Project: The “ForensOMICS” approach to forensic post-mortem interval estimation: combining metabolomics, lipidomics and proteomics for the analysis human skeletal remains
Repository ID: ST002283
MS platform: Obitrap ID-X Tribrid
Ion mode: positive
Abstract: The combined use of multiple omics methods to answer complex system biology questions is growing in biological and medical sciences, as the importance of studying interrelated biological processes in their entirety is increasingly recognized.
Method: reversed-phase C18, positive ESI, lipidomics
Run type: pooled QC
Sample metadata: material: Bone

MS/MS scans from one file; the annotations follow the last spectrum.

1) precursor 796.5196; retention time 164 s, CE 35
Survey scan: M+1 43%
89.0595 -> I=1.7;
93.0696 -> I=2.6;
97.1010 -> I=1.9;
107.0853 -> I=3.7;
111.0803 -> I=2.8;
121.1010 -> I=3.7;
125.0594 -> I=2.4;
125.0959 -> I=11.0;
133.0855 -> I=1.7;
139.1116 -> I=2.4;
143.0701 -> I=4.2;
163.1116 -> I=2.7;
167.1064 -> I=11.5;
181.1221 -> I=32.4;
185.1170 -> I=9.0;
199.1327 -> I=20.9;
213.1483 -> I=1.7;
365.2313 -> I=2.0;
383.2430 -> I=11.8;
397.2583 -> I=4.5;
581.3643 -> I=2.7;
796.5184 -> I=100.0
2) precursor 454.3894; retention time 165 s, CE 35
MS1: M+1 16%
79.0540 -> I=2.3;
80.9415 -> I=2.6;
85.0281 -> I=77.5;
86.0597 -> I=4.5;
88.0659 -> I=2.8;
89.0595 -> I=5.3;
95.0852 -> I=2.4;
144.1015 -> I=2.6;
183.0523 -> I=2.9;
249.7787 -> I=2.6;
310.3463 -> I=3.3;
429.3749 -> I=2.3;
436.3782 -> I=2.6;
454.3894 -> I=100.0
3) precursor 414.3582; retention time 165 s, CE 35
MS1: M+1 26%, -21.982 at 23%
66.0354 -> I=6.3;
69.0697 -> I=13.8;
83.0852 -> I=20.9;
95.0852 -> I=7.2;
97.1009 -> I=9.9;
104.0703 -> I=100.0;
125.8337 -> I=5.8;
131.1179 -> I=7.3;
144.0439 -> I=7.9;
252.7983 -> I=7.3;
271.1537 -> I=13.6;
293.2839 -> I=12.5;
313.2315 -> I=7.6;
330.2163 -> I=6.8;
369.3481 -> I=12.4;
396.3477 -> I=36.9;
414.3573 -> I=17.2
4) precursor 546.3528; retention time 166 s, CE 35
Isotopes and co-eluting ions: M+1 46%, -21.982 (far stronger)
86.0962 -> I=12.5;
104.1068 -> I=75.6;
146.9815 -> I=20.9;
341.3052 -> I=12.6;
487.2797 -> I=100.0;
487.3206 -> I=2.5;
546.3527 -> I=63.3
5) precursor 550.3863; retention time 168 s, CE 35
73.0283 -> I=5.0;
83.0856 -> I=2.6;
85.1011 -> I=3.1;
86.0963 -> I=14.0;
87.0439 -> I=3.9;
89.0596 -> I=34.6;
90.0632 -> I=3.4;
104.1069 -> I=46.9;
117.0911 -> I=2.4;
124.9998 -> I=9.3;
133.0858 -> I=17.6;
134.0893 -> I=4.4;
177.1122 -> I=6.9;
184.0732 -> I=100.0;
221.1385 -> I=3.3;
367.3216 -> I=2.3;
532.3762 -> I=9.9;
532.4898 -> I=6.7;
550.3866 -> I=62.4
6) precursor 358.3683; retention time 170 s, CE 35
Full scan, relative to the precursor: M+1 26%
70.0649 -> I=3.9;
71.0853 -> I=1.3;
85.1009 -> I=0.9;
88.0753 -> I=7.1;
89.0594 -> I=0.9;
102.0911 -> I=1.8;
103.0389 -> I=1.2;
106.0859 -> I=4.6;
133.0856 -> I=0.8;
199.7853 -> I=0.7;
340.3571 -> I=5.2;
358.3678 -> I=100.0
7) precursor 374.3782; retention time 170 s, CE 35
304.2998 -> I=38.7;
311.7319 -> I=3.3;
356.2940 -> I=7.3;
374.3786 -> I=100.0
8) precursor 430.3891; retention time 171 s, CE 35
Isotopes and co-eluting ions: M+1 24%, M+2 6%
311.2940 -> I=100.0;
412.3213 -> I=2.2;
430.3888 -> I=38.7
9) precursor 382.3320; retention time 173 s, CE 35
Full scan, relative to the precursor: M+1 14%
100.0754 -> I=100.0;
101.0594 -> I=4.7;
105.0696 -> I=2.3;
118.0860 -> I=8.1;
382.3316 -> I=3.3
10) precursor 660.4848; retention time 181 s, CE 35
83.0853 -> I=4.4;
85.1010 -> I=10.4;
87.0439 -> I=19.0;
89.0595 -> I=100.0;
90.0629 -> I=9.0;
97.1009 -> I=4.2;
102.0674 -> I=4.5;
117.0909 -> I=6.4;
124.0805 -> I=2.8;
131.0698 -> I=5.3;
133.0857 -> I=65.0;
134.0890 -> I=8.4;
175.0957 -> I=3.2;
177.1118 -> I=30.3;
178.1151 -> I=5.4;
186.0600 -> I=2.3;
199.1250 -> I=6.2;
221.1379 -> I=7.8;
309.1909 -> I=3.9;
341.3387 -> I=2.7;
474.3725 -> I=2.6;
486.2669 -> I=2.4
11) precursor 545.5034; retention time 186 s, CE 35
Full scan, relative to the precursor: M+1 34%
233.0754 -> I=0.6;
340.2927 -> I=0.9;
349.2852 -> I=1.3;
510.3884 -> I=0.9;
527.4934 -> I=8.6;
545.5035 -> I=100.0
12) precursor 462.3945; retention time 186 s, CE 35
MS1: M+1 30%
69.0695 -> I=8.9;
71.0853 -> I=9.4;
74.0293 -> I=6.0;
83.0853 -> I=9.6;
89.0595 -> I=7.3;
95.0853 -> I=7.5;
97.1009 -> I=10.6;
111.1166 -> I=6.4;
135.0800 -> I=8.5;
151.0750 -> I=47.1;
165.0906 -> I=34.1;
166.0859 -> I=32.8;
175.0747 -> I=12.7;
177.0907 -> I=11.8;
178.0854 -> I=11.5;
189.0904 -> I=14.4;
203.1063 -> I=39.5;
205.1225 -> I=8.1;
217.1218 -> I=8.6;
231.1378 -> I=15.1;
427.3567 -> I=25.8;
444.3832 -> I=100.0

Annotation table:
1 (796.5196): [M+NH4]+ of C43H70O12. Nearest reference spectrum Trinactin, CCC1CC2CCC(O2)C(C)C(=O)OC(CC)CC2CCC(O2)C(C)C(=O)OC(CC)CC2CCC(O2)C(C)C(=O)OC(C)CC2CCC(O2)C(C)C(=O)O1; the fit is partial, so an isomer is as likely.
Annotated peaks: 93.0696: C7H9+; 107.0853: C8H11+; 111.0803: C7H11O+; 121.1010: C9H13+; 125.0959: C8H13O+; 143.0701: C7H11O3+; 163.1116: C11H15O+; 167.1064: C10H15O2+; 181.1221: C11H17O2+; 185.1170: C10H17O3+; 199.1327: C11H19O3+; 365.2313: C21H33O5+; 383.2430: C21H35O6+; 397.2583: C22H37O6+; 796.5184: C43H74NO12+ precursor
2 (454.3894): The ion is C27H52NO4+. Likely class: Fatty Acyls.
Annotated peaks: 85.0281: C4H5O2+; 86.0597: C4H8NO+; 310.3463: C21H44N+; 454.3894: C27H52NO4+ precursor
3 (414.3582): The ion is C24H48NO4+.
Annotated peaks: 69.0697: C5H9+; 83.0852: C6H11+; 95.0852: C7H11+; 97.1009: C7H13+; 104.0703: C4H10NO2+; 293.2839: C20H37O+; 396.3477: C24H46NO3+; 414.3573: C24H48NO4+ precursor
4 (546.3528): LPC 18:0, C26H54NO7P, [M+Na]+ (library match). The spectrum gives chain length, not branching or attachment site. Class: lysophosphatidylcholine.
Annotated peaks: 86.0962: C5H12N+; 104.1068: C5H14NO+; 146.9815: C2H5NaO4P+; 341.3052: C21H41O3+; 487.2797: C23H45NaO7P+; 546.3527: C26H54NNaO7P+ precursor
5 (550.3863): Lipid LPC 20:1 (C28H56NO7P, [M+H]+); chains and positions are not fixed.
Annotated peaks: 73.0283: C3H5O2+; 86.0963: C5H12N+; 104.1069: C5H14NO+; 124.9998: C2H6O4P+; 184.0732: C5H15NO4P+; 532.3762: C28H55NO6P+; 550.3866: C28H57NO7P+ precursor
6 (358.3683): The ion is C22H48NO2+.
Annotated peaks: 71.0853: C5H11+; 85.1009: C6H13+; 340.3571: C22H46NO+; 358.3678: C22H48NO2+ precursor
7 (374.3782): The ion is C26H48N+. Likely class: Pyridines and derivatives.
Annotated peaks: 304.2998: C21H38N+; 374.3786: C26H48N+ precursor
Structure candidates for C26H48N [M]+, most likely first: 3,5-dioctyl-1-pentylpyridin-1-ium, CCCCCCCCc1cc(CCCCCCCC)c[n+](CCCCC)c1 12%; 3,4-dioctyl-1-pentylpyridin-1-ium, CCCCCCCCc1cc[n+](CCCCC)cc1CCCCCCCC 4%; 4-hexadecyl-1-pentylpyridin-1-ium, CCCCCCCCCCCCCCCCc1cc[n+](CCCCC)cc1 4%; not listed 80%
8 (430.3891): The ion is C25H52NO4+.
Annotated peaks: 311.2940: C20H39O2+; 430.3888: C25H52NO4+ precursor
9 (382.3320): Lipid FA 18:1 amide of valine (C23H43NO3, [M+H]+); chains and positions are not fixed.
Annotated peaks: 100.0754: C5H10NO+; 101.0594: C5H9O2+; 118.0860: C5H12NO2+; 382.3316: C23H44NO3+ precursor
10 (660.4848): Likely formula C32H66O12 ([M+NH4]+, ion C32H70NO12+). Likely class: Organooxygen compounds.
Annotated peaks: 83.0853: C6H11+; 85.1010: C6H13+; 87.0439: C4H7O2+; 89.0595: C4H9O2+; 97.1009: C7H13+; 117.0909: C6H13O2+; 131.0698: C6H11O3+; 221.1379: C10H21O5+
Structure candidates for C32H66O12 [M+NH4]+, most likely first: CCCCCCCCCCOCCOCCOCCOCCOCCOCCOCCOCCOCCOCCOCCO 47%; not listed 53%
11 (545.5034): C35H65N2O2+ fits the precursor and fragments; [M+H]+ of C35H64N2O2. Structure not assigned.
Annotated peaks: 349.2852: C21H37N2O2+; 527.4934: C35H63N2O+; 545.5035: C35H65N2O2+ precursor
12 (462.3945): Best ion formula, uncertain: C29H52NO3+.
Annotated peaks: 69.0695: C5H9+; 71.0853: C5H11+; 83.0853: C6H11+; 95.0853: C7H11+; 97.1009: C7H13+; 111.1166: C8H15+; 135.0800: C9H11O+; 151.0750: C9H11O2+; 165.0906: C10H13O2+; 166.0859: C9H12NO2+; 175.0747: C11H11O2+; 177.0907: C11H13O2+; 178.0854: C10H12NO2+; 189.0904: C12H13O2+; 203.1063: C13H15O2+; 205.1225: C13H17O2+; 217.1218: C14H17O2+; 231.1378: C15H19O2+; 427.3567: C29H47O2+; 444.3832: C29H50NO2+
